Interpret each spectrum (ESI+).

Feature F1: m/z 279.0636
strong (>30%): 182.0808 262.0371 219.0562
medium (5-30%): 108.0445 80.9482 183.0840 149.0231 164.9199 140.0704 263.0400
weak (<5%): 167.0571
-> C9H15N2O6S+; most likely C9H11NO6S as [M+NH4]+. No structure assigned. Class: Organic sulfuric acids and derivatives. Eluted at 0.7 min.
Structure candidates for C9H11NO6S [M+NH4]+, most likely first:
(4-acetamido-2-methoxyphenyl) hydrogen sulfate, COc1cc(NC(C)=O)ccc1OS(=O)(=O)O: 0.21
COc1ccc(NC(C)=O)cc1OS(=O)(=O)O (in silico): 0.09
2-methoxyacetaminophen sulfate, COc1cc(OS(=O)(=O)O)ccc1NC(C)=O: 0.04
none of these: 0.66
Peak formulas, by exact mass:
108.0445 = C6H6NO+ (C3H9NO5S lost)
140.0704 = C7H10NO2+ (C2H5NO4S lost)
149.0231 = C8H5O3+ (CH10N2O3S lost)
182.0808 = C9H12NO3+ (H3NO3S lost)
262.0371 = C9H12NO6S+ (NH3 lost)

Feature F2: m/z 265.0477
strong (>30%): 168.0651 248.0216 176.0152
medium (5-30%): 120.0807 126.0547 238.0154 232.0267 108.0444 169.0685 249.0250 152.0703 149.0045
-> C8H13N2O6S+; most likely C8H9NO6S as [M+NH4]+. No structure assigned. Class: Organic sulfuric acids and derivatives. Eluted at 0.5 min.
Peak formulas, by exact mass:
108.0444 = C6H6NO+ (C2H7NO5S lost)
120.0807 = C8H10N+ (H3NO6S lost)
126.0547 = C6H8NO2+ (C2H5NO4S lost)
168.0651 = C8H10NO3+ (H3NO3S lost)
248.0216 = C8H10NO6S+ (NH3 lost)

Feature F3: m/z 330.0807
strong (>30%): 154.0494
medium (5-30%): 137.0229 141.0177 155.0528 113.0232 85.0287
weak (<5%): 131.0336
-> C13H16NO9+; most likely C13H15NO9 as [M+H]+. No structure assigned. Class: Organooxygen compounds. Eluted at 0.6 min.
Peak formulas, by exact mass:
85.0287 = C4H5O2+
113.0232 = C5H5O3+
131.0336 = C5H7O4+ (C8H9NO5 lost)
137.0229 = C7H5O3+ (C6H11NO6 lost)
141.0177 = C6H5O4+ (C7H11NO5 lost)
154.0494 = C7H8NO3+ (C6H8O6 lost)

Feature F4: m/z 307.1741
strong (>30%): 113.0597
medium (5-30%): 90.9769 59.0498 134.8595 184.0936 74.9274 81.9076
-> C14H27O7+; most likely C14H26O7 as [M+H]+. No structure assigned. Eluted at 3.0 min.
Structure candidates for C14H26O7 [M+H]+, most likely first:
C=C(C)C(=O)OCCOCCOCCOCCOCCO: 0.11
none of these: 0.89
Peak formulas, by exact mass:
59.0498 = C3H7O+
113.0597 = C6H9O2+ (C8H18O5 lost)

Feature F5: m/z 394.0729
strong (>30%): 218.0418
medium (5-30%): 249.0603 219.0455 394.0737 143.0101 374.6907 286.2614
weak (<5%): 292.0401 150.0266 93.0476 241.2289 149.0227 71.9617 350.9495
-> C15H17NNaO10+; most likely C15H17NO10 as [M+Na]+. No structure assigned. This ion alone may not settle the call. Eluted at 1.0 min.
Peak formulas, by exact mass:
143.0101 = C7H4NaO2+
149.0227 = C8H5O3+
218.0418 = C9H9NNaO4+ (C6H8O6 lost)
249.0603 = C9H13O8+ (C6H4NNaO2 lost)
394.0737 = precursor

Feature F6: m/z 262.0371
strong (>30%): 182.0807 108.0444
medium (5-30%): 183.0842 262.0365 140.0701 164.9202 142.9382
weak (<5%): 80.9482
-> C9H12NO6S+; most likely C9H11NO6S as [M+H]+. No structure assigned. Class: Organic sulfuric acids and derivatives. Eluted at 0.7 min.
Structure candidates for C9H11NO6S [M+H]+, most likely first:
(4-acetamido-2-methoxyphenyl) hydrogen sulfate, COc1cc(NC(C)=O)ccc1OS(=O)(=O)O: 0.28
COc1ccc(NC(C)=O)cc1OS(=O)(=O)O (in silico): 0.15
none of these: 0.57
Peak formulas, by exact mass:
108.0444 = C6H6NO+ (C3H6O5S lost)
140.0701 = C7H10NO2+ (C2H2O4S lost)
182.0807 = C9H12NO3+ (SO3 lost)
262.0365 = precursor

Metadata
Sample origin: Homo sapiens
Acquired on: Q Exactive
Study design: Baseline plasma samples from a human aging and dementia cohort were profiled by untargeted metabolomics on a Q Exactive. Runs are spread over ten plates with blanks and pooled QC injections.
Material: blood plasma
Data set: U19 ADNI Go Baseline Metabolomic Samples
Tags: plasma
